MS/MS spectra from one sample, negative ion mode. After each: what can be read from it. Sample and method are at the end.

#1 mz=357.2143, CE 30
127.0513 / 732 (C5H7N2O2-)
128.0353 / 90 (C5H6NO3-)
134.0474 / 509
145.0619 / 928 (C5H9N2O3-)
171.0782 / 64 (C7H11N2O3-)
196.1450 / 62 (C10H18N3O-)
211.1453 / 353 (C11H19N2O2-)
214.1568 / 66 (C10H20N3O2-)
223.0370 / 47
295.2134 / 328 (C15H27N4O2- (CH2O3 lost))
313.2245 / 547 (C15H29N4O3- (CO2 lost))
327.1682 / 39 (C14H23N4O5- (C2H6 lost))
339.2042 / 68 (C16H27N4O4- (H2O lost))
357.2147 / 1000 (C16H29N4O5- (precursor))
Call: The ion is C16H29N4O5-. Class: Polypeptides. RT = 2.0 min

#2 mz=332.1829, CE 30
74.0247 / 737 (C2H4NO2-)
104.0355 / 145 (C3H6NO3-)
117.0672 / 139 (C4H9N2O2-)
139.0880 / 167 (C7H11N2O-)
169.0990 / 197 (C8H13N2O2-)
200.1405 / 466 (C9H18N3O2-)
213.1248 / 199 (C10H17N2O3-)
244.1302 / 1000 (C10H18N3O4- (C4H8O2 lost))
253.1201 / 124 (C12H17N2O4- (C2H9NO2 lost))
267.0983 / 289
288.1570 / 997 (C12H22N3O5- (C2H4O lost))
297.1089 / 621
314.1340 / 236
332.1830 / 190 (C14H26N3O6- (precursor))
Call: The ion is C14H26N3O6-. Class: Polypeptides. RT = 2.0 min

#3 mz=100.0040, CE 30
41.9985 / 50 (CNO- (C2H2O2 lost))
44.9982 / 41 (CHO2- (C2HNO lost))
55.0190 / 77
57.0345 / 57
59.0139 / 101
72.9930 / 1000 (C2HO3- (HCN lost))
73.0295 / 232
100.0041 / 335 (C3H2NO3- (precursor))
Call: Likely formula C3H3NO3 ([M-H]-, ion C3H2NO3-). RT = 1.9 min.
Chance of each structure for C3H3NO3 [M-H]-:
  2-cyano-2-hydroxyacetic acid, N#CC(O)C(=O)O (in silico): 15%
  [C-]#[N+]C(O)C(=O)O (in silico): 5%
  not listed: 80%

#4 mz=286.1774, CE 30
88.0404 / 1000 (C3H6NO2-)
125.8735 / 35
143.1196 / 30
178.9200 / 29
182.0420 / 14
197.1295 / 182 (C10H17N2O2- (C3H7NO2 lost))
242.1876 / 160 (C12H24N3O2- (CO2 lost))
286.1769 / 465 (C13H24N3O4- (precursor))
Call: The ion is C13H24N3O4-. Class: Polypeptides. RT = 2.0 min

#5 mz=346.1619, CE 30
74.0247 / 175 (C2H4NO2-)
116.0717 / 420 (C5H10NO2-)
118.0508 / 124 (C4H8NO3-)
128.0353 / 1000 (C5H6NO3-)
166.0877 / 126 (C9H12NO2-)
183.1140 / 157 (C9H15N2O2-)
185.0569 / 479 (C7H9N2O4-)
209.0931 / 250 (C10H13N2O3-)
227.1035 / 388 (C10H15N2O4-)
229.0828 / 138 (C9H13N2O5-)
240.1356 / 131 (C11H18N3O3-)
284.1252 / 428 (C12H18N3O5- (C2H6O2 lost))
328.1526 / 68
346.1628 / 221 (C14H24N3O7- (precursor))
Call: Likely formula C14H25N3O7 ([M-H]-, ion C14H24N3O7-). RT = 2.1 min

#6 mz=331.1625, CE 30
73.0408 / 301 (C2H5N2O-)
74.0250 / 167 (C2H4NO2-)
104.0354 / 197 (C3H6NO3-)
116.0722 / 111 (C5H10NO2-)
130.0628 / 185 (C4H8N3O2-)
186.1249 / 175 (C8H16N3O2-)
200.1407 / 126 (C9H18N3O2-)
216.1344 / 110 (C9H18N3O3-)
226.1189 / 103 (C10H16N3O3-)
257.1631 / 162
269.1619 / 309 (C12H21N4O3- (CH2O3 lost))
287.1369 / 146 (C11H19N4O5- (C2H4O lost))
301.1519 / 1000 (C12H21N4O5- (CH2O lost))
331.1637 / 329 (C13H23N4O6- (precursor))
Call: Likely formula C13H24N4O6 ([M-H]-, ion C13H23N4O6-). Class: Polypeptides. RT = 1.8 min

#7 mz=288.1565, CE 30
73.0407 / 22
74.0247 / 752 (C2H4NO2-)
87.0565 / 34
129.1037 / 39
143.1191 / 141 (C7H15N2O-)
169.0982 / 228 (C8H13N2O2-)
182.1301 / 26
187.1089 / 63 (C8H15N2O3-)
200.1406 / 659 (C9H18N3O2- (C3H4O3 lost))
213.1243 / 75 (C10H17N2O3- (C2H5NO2 lost))
226.1564 / 37
244.1304 / 1000 (C10H18N3O4- (C2H4O lost))
245.1335 / 21
288.1566 / 267 (C12H22N3O5- (precursor))
Call: The ion is C12H22N3O5-. RT = 2.0 min

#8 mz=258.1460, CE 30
74.0247 / 1000 (C2H4NO2-)
87.0565 / 49 (C3H7N2O-)
88.0403 / 42 (C3H6NO2-)
143.1191 / 115 (C7H15N2O-)
153.1037 / 66 (C8H13N2O-)
155.1194 / 37
157.0861 / 91
157.1341 / 42 (C8H17N2O-)
183.1137 / 327 (C9H15N2O2- (C2H5NO2 lost))
203.8759 / 29
214.1561 / 691 (C10H20N3O2- (CO2 lost))
219.8452 / 28
221.8430 / 63
258.1460 / 461 (C11H20N3O4- (precursor))
Call: The ion is C11H20N3O4-. RT = 1.9 min

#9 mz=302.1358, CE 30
71.0138 / 126 (C3H3O2-)
88.0404 / 242 (C3H6NO2-)
115.0037 / 388 (C4H3O4-)
116.0718 / 49 (C5H10NO2-)
132.0303 / 114 (C4H6NO4-)
167.0459 / 30
169.0984 / 81 (C8H13N2O2-)
186.1248 / 1000 (C8H16N3O2-)
187.1088 / 248 (C8H15N2O3-)
240.1349 / 30
258.1454 / 185 (C11H20N3O4- (CO2 lost))
267.0989 / 162 (C12H15N2O5- (H2O + NH3 lost))
284.1253 / 104 (C12H18N3O5- (H2O lost))
302.1357 / 325 (C12H20N3O6- (precursor))
Call: The ion is C12H20N3O6-. RT = 1.7 min

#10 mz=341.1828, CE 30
84.0090 / 41 (C3H2NO2-)
88.0403 / 561 (C3H6NO2-)
113.0720 / 380 (C5H9N2O-)
127.0512 / 118 (C5H7N2O2-)
144.8734 / 60
145.0620 / 159 (C5H9N2O3-)
151.0518 / 49 (C7H7N2O2-)
195.1134 / 41 (C10H15N2O2-)
252.1364 / 68
267.9461 / 45
297.1933 / 171 (C14H25N4O3- (CO2 lost))
303.9228 / 51
305.9184 / 77
341.1831 / 1000 (C15H25N4O5- (precursor))
Call: Likely formula C15H26N4O5 ([M-H]-, ion C15H25N4O5-). RT = 1.8 min.
Chance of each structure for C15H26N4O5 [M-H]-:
  CC(NC(=O)CNC(=O)C(NC(=O)C1CCCN1)C(C)C)C(=O)O (in silico): 18%
  not listed: 82%

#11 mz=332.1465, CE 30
74.0247 / 494 (C2H4NO2-)
104.0354 / 245 (C3H6NO3-)
139.0879 / 383 (C7H11N2O-)
200.1405 / 312 (C9H18N3O2-)
205.0986 / 139 (C11H13N2O2-)
223.1076 / 180
227.1042 / 165 (C10H15N2O4-)
235.1091 / 151 (C12H15N2O3- (CH7NO4 lost))
244.1302 / 696 (C10H18N3O4- (C3H4O3 lost))
253.1191 / 171 (C12H17N2O4- (CH5NO3 lost))
267.0983 / 488 (C12H15N2O5- (CH7NO2 lost))
288.1559 / 695 (C12H22N3O5- (CO2 lost))
297.1094 / 1000 (C13H17N2O6- (H2O + NH3 lost))
314.1360 / 323 (C13H20N3O6- (H2O lost))
Call: Likely formula C13H23N3O7 ([M-H]-, ion C13H22N3O7-). RT = 2.0 min.
Chance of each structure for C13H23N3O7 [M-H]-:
  Asp-Leu-Ser, CC(C)CC(NC(=O)C(N)CC(=O)O)C(=O)NC(CO)C(=O)O: 10%
  Asp-Ile-Ser, CCC(C)C(NC(=O)C(N)CC(=O)O)C(=O)NC(CO)C(=O)O: 6%
  not listed: 84%

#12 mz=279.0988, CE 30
57.0625 / 52
71.0138 / 157 (C3H3O2-)
71.0251 / 412 (C2H3N2O-)
88.0402 / 302 (C3H6NO2-)
91.0554 / 114 (C7H7-)
96.0087 / 53 (C4H2NO2-)
99.0568 / 93 (C4H7N2O-)
115.0036 / 729 (C4H3O4-)
146.0615 / 140 (C9H8NO-)
163.0878 / 1000 (C9H11N2O-)
164.0718 / 875 (C9H10NO2-)
235.1089 / 955 (C12H15N2O3- (CO2 lost))
279.0994 / 421 (C13H15N2O5- (precursor))
Call: The ion is C13H15N2O5-. Class: Carboxylic acids and derivatives. RT = 1.9 min

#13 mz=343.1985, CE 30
70.0299 / 44 (C3H4NO-)
96.0090 / 250 (C4H2NO2-)
113.0361 / 36
114.0197 / 498 (C4H4NO3-)
116.0722 / 24
128.0355 / 66 (C5H6NO3-)
131.0463 / 246 (C4H7N2O3-)
150.0418 / 85 (C4H8NO5-)
215.1410 / 26
228.1421 / 29
228.1717 / 1000 (C11H22N3O2-)
298.0503 / 50
325.1877 / 47 (C15H25N4O4- (H2O lost))
343.1988 / 297 (C15H27N4O5- (precursor))
Call: The ion is C15H27N4O5-. RT = 1.6 min

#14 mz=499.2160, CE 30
127.0515 / 117 (C5H7N2O2-)
128.0352 / 80 (C5H6NO3-)
138.0558 / 74 (C7H8NO2-)
184.0733 / 84 (C7H10N3O3-)
185.0934 / 123 (C8H13N2O3-)
242.1139 / 64 (C10H16N3O4-)
255.1103 / 56 (C10H15N4O4-)
256.0941 / 71 (C10H14N3O5-)
313.1129 / 70
313.1536 / 130
331.1278 / 63
353.1494 / 71 (C18H19N5O3-•)
481.2052 / 336 (C20H29N6O8- (H2O lost))
499.2155 / 1000 (C20H31N6O9- (precursor))
Call: Likely formula C20H32N6O9 ([M-H]-, ion C20H31N6O9-). RT = 1.6 min

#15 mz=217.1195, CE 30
73.0406 / 47 (C2H5N2O-)
116.0714 / 25
129.1032 / 17
130.0874 / 351 (C6H12NO2- (C3H5NO2 lost))
131.0379 / 11
143.1188 / 185 (C7H15N2O- (C2H2O3 lost))
155.0612 / 11
155.1194 / 20
173.0932 / 94 (C7H13N2O3- (C2H4O lost))
187.1088 / 1000 (C8H15N2O3- (CH2O lost))
199.1086 / 22
217.1194 / 425 (C9H17N2O4- (precursor))
Call: The ion is C9H17N2O4-. May be an in-source fragment. RT = 2.0 min

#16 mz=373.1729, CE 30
96.0093 / 109 (C4H2NO2-)
127.0515 / 68 (C5H7N2O2-)
128.0354 / 554 (C5H6NO3-)
129.1032 / 175 (C6H13N2O-)
145.0624 / 59 (C5H9N2O3-)
146.0462 / 306 (C5H8NO4-)
166.0871 / 51 (C9H12NO2-)
199.0729 / 48 (C8H11N2O4-)
225.0519 / 1000 (C9H9N2O5-)
226.1200 / 208 (C10H16N3O3-)
244.1305 / 200 (C10H18N3O4-)
338.1730 / 140
355.1635 / 161
373.1739 / 119 (C15H25N4O7- (precursor))
Call: The ion is C15H25N4O7-. RT = 1.5 min

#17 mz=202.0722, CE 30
72.0455 / 22
73.0296 / 36
88.9273 / 25
98.0248 / 1000 (C4H4NO2-)
99.0087 / 90 (C4H3O3-)
102.0560 / 463 (C4H8NO2-)
114.0928 / 49 (C6H12NO- (C2O4 lost))
116.0352 / 26
128.0355 / 63 (C5H6NO3- (C3H6O2 lost))
130.0875 / 386 (C6H12NO2- (C2O3 lost))
158.0825 / 33
160.0628 / 25
184.0611 / 121 (C8H10NO4- (H2O lost))
202.0718 / 117 (C8H12NO5- (precursor))
Call: The ion is C8H12NO5-. RT = 1.5 min

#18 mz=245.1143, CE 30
116.0717 / 624 (C5H10NO2-)
128.0354 / 1000 (C5H6NO3-)
183.1136 / 131 (C9H15N2O2- (CH2O3 lost))
209.0929 / 164 (C10H13N2O3- (2 H2O lost))
213.9382 / 22
227.1035 / 122 (C10H15N2O4- (H2O lost))
245.1142 / 47 (C10H17N2O5- (precursor))
Call: The ion is C10H17N2O5-. Class: Carboxylic acids and derivatives. RT = 1.8 min

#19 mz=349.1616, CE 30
52.9784 / 32
74.0247 / 137 (C2H4NO2-)
160.8440 / 32
164.0716 / 62 (C9H10NO2-)
172.0984 / 84 (C8H14NO3-)
187.1089 / 1000 (C8H15N2O3-)
201.1363 / 40
203.9530 / 44
229.1198 / 79 (C10H17N2O4-)
259.1300 / 472 (C11H19N2O5- (C3H6O3 lost))
271.1331 / 32
Call: The ion is C14H25N2O8-. RT = 1.8 min

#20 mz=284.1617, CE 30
114.0560 / 1000 (C5H8NO2-)
116.0718 / 15
141.1039 / 24
169.0983 / 219 (C8H13N2O2-)
240.1718 / 292 (C12H22N3O2- (CO2 lost))
240.2030 / 12
284.1616 / 165 (C13H22N3O4- (precursor))
Call: The ion is C13H22N3O4-. RT = 2.0 min

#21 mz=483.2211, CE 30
88.0404 / 147 (C3H6NO2-)
110.0247 / 480 (C5H4NO2-)
127.0514 / 39 (C5H7N2O2-)
145.0619 / 46 (C5H9N2O3-)
171.0411 / 36 (C6H7N2O4-)
214.1199 / 123 (C9H16N3O3-)
224.1038 / 90 (C10H14N3O3-)
242.1150 / 24 (C10H16N3O4-)
258.1096 / 203 (C10H16N3O5-)
283.1412 / 138 (C12H19N4O4-)
313.1518 / 49 (C13H21N4O5-)
355.1627 / 187 (C15H23N4O6-)
465.2081 / 27
483.2207 / 1000 (C20H31N6O8- (precursor))
Call: Likely formula C20H32N6O8 ([M-H]-, ion C20H31N6O8-). RT = 1.8 min

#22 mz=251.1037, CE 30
74.0249 / 158 (C2H4NO2-)
85.0407 / 198 (C3H5N2O-)
87.0563 / 844 (C3H7N2O-)
89.0243 / 118 (C3H5O3-)
91.0554 / 75 (C7H7-)
97.0407 / 131 (C4H5N2O-)
119.0503 / 153 (C8H7O-)
163.0405 / 76 (C9H7O3- (C3H8N2O lost))
177.1039 / 102 (C10H13N2O- (C2H2O3 lost))
180.0672 / 120 (C9H10NO3- (C3H5NO lost))
189.1037 / 112 (C11H13N2O- (CH2O3 lost))
207.1149 / 153 (C11H15N2O2- (CO2 lost))
221.0930 / 1000 (C11H13N2O3- (CH2O lost))
251.1034 / 927 (C12H15N2O4- (precursor))
Call: Likely formula C12H16N2O4 ([M-H]-, ion C12H15N2O4-). Class: Carboxylic acids and derivatives. RT = 1.6 min.
Chance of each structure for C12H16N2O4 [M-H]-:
  CC(N)C(=O)NC(Cc1ccc(O)cc1)C(=O)O: 48%
  H-Phe-Ser-OH, NC(Cc1ccccc1)C(=O)NC(CO)C(=O)O: 7%
  not listed: 45%

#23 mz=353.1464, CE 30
82.0300 / 70 (C4H4NO-)
110.0247 / 66 (C5H4NO2-)
112.0407 / 86 (C5H6NO2-)
114.0564 / 71 (C5H8NO2-)
127.0514 / 853 (C5H7N2O2-)
128.0357 / 114 (C5H6NO3-)
145.0620 / 1000 (C5H9N2O3-)
163.0879 / 142 (C9H11N2O-)
181.0989 / 255 (C9H13N2O2-)
198.1251 / 96 (C9H16N3O2-)
207.0775 / 128 (C10H11N2O3-)
212.1046 / 236 (C9H14N3O3-)
309.1574 / 90 (C14H21N4O4- (CO2 lost))
353.1456 / 528 (C15H21N4O6- (precursor))
Call: Likely formula C15H22N4O6 ([M-H]-, ion C15H21N4O6-). RT = 1.5 min.
Chance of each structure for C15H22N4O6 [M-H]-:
  NC(=O)CCC(NC(=O)C1CCCN1C(=O)C1CCC(=O)N1)C(=O)O (in silico): 21%
  not listed: 79%

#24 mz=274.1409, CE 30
73.0407 / 60 (C2H5N2O-)
74.0247 / 998 (C2H4NO2-)
89.0244 / 68 (C3H5O3-)
140.0712 / 72 (C7H10NO2-)
143.1191 / 218 (C7H15N2O-)
169.0984 / 153 (C8H13N2O2-)
181.0985 / 66 (C9H13N2O2- (C2H7NO3 lost))
187.1085 / 44 (C8H15N2O3- (C3H5NO2 lost))
199.1087 / 313 (C9H15N2O3- (C2H5NO2 lost))
200.1405 / 1000 (C9H18N3O2- (C2H2O3 lost))
230.1151 / 38
244.1301 / 520 (C10H18N3O4- (CH2O lost))
256.1300 / 67 (C11H18N3O4- (H2O lost))
274.1408 / 784 (C11H20N3O5- (precursor))
Call: The ion is C11H20N3O5-. Class: Carboxylic acids and derivatives. RT = 2.1 min

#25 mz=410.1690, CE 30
127.0512 / 191 (C5H7N2O2-)
128.0352 / 191 (C5H6NO3-)
145.0620 / 166 (C5H9N2O3-)
153.0674 / 92 (C7H9N2O2-)
167.0463 / 147 (C7H7N2O3-)
184.0717 / 50
198.1247 / 86 (C9H16N3O2-)
212.1049 / 315 (C9H14N3O3-)
224.1043 / 119 (C10H14N3O3-)
237.0869 / 67
242.1138 / 576 (C10H16N3O4-)
264.0990 / 1000 (C12H14N3O4-)
293.9765 / 50
410.1674 / 934 (C17H24N5O7- (precursor))
Call: Likely formula C17H25N5O7 ([M-H]-, ion C17H24N5O7-). Class: Polypeptides. RT = 1.6 min.
Chance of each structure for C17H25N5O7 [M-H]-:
  NC(=O)CCC(NC(=O)C1CCCN1C(=O)CNC(=O)C1CCC(=O)N1)C(=O)O (in silico): 20%
  not listed: 80%

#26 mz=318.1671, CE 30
74.0247 / 381 (C2H4NO2-)
118.0512 / 54 (C4H8NO3-)
142.9467 / 67
169.0983 / 90 (C8H13N2O2-)
199.1090 / 100 (C9H15N2O3-)
200.1405 / 348 (C9H18N3O2-)
217.1194 / 100 (C9H17N2O4-)
226.1562 / 55 (C11H20N3O2- (C2H4O4 lost))
244.0094 / 79
244.1304 / 1000 (C10H18N3O4- (C3H6O2 lost))
272.0046 / 179
274.1410 / 509 (C11H20N3O5- (C2H4O lost))
290.0154 / 73
318.1666 / 92 (C13H24N3O6- (precursor))
Call: The ion is C13H24N3O6-. RT = 2.0 min

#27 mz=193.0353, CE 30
44.9982 / 1000 (CHO2-)
59.0136 / 106 (C2H3O2-)
85.0296 / 210 (C4H5O2-)
87.0088 / 261 (C3H3O3-)
89.0134 / 123
102.9337 / 94
103.8947 / 98
111.0087 / 583 (C5H3O3- (CH6O4 lost))
113.0132 / 460
118.8992 / 154
129.0184 / 83 (C5H5O4- (CH2O2 + H2O lost))
147.0302 / 153 (C5H7O5- (CH2O2 lost))
148.9006 / 83
164.8960 / 150
Call: The ion is C6H9O7-. RT = 1.5 min

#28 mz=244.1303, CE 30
74.0246 / 35 (C2H4NO2-)
87.0563 / 32
88.0402 / 20
101.0720 / 319 (C4H9N2O-)
116.0717 / 847 (C5H10NO2-)
127.0514 / 270 (C5H7N2O2-)
129.1034 / 263 (C6H13N2O-)
143.1189 / 14
144.0787 / 12
147.0661 / 13
200.1405 / 878 (C9H18N3O2- (CO2 lost))
201.1449 / 17
226.1185 / 13
244.1302 / 1000 (C10H18N3O4- (precursor))
Call: The ion is C10H18N3O4-. RT = 1.6 min

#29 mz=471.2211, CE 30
88.0404 / 49 (C3H6NO2-)
96.9602 / 20
110.0247 / 24
144.0779 / 59 (C5H10N3O2-)
184.0729 / 56 (C7H10N3O3-)
185.0932 / 149 (C8H13N2O3-)
201.0996 / 45 (C7H13N4O3-)
242.1146 / 39
299.1362 / 37
338.1469 / 41 (C14H20N5O5-)
427.1944 / 1000 (C17H27N6O7- (C2H4O lost))
428.1978 / 24
453.2094 / 23
471.2213 / 255 (C19H31N6O8- (precursor))
Call: Likely formula C19H32N6O8 ([M-H]-, ion C19H31N6O8-). Class: Polypeptides. RT = 1.5 min

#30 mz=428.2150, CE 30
96.0093 / 158 (C4H2NO2-)
113.0724 / 53 (C5H9N2O-)
139.0880 / 149 (C7H11N2O-)
157.0983 / 72 (C7H13N2O2-)
171.0775 / 962 (C7H11N2O3-)
201.0880 / 711 (C8H13N2O4-)
201.1101 / 56
226.1197 / 1000 (C10H16N3O3-)
268.0946 / 58 (C11H14N3O5-)
283.1774 / 52 (C13H23N4O3-)
309.0742 / 50
398.1486 / 46
398.2074 / 225
428.2155 / 314 (C18H30N5O7- (precursor))
Call: The ion is C18H30N5O7-. Class: Polypeptides. RT = 1.6 min

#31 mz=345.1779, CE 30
74.0247 / 198 (C2H4NO2-)
96.0091 / 40
98.0247 / 37
110.0249 / 58 (C5H4NO2-)
118.0510 / 104 (C4H8NO3-)
127.0515 / 80 (C5H7N2O2-)
129.1033 / 107 (C6H13N2O-)
154.0148 / 260 (C6H4NO4-)
171.0415 / 59 (C6H7N2O4-)
226.1198 / 1000 (C10H16N3O3-)
244.1304 / 91 (C10H18N3O4-)
284.1249 / 70 (C12H18N3O5- (C2H7NO lost))
301.1517 / 107 (C12H21N4O5- (C2H4O lost))
345.1788 / 63 (C14H25N4O6- (precursor))
Call: Likely formula C14H26N4O6 ([M-H]-, ion C14H25N4O6-). RT = 1.9 min.
Chance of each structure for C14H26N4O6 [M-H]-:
  Leu-Asn-Thr, CC(C)CC(N)C(=O)NC(CC(N)=O)C(=O)NC(C(=O)O)C(C)O: 9%
  Ile-Asn-Thr, CCC(C)C(N)C(=O)NC(CC(N)=O)C(=O)NC(C(=O)O)C(C)O: 5%
  not listed: 86%

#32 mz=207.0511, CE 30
59.0138 / 260 (C2H3O2-)
73.0295 / 624 (C3H5O2-)
89.0247 / 43 (C3H5O3-)
101.9409 / 206
117.9360 / 118
118.9931 / 46
125.8732 / 76
127.8703 / 159
133.0507 / 168 (C5H9O4- (C2H2O3 lost))
145.9306 / 124
146.0614 / 48
161.0456 / 1000 (C6H9O5- (CH2O2 lost))
162.9830 / 229
163.8471 / 71
Call: The ion is C7H11O7-. RT = 2.0 min

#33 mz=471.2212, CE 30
110.0249 / 356 (C5H4NO2-)
116.0717 / 181 (C5H10NO2-)
127.0514 / 116 (C5H7N2O2-)
128.0352 / 49 (C5H6NO3-)
145.0623 / 72 (C5H9N2O3-)
184.0729 / 204 (C7H10N3O3-)
241.1324 / 111
242.1512 / 252 (C11H20N3O3-)
243.1102 / 246 (C9H15N4O4-)
286.1412 / 697 (C12H20N3O5-)
299.1364 / 161 (C12H19N4O5-)
379.0705 / 68
427.1950 / 464 (C17H27N6O7- (C2H4O lost))
471.2210 / 1000 (C19H31N6O8- (precursor))
Call: Likely formula C19H32N6O8 ([M-H]-, ion C19H31N6O8-). RT = 2.1 min.
Chance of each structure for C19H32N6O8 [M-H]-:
  CC(C)C(NC(=O)CNC(=O)C1CC(O)CN1C(=O)CNC(=O)C(N)CCC(N)=O)C(=O)O (in silico): 14%
  not listed: 86%

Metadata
Organism or sample type: Lacticaseibacillus casei
Instrument: Thermo Orbitrap Exploris 120
Method: negative ion mode, reversed phase
Treatment: hydrogen peroxide oxidative stress
Time: 2 hours
Material: bacterial cells
Medium: MRS
Dose: 1.5 mM
Genotype: wild type
Project: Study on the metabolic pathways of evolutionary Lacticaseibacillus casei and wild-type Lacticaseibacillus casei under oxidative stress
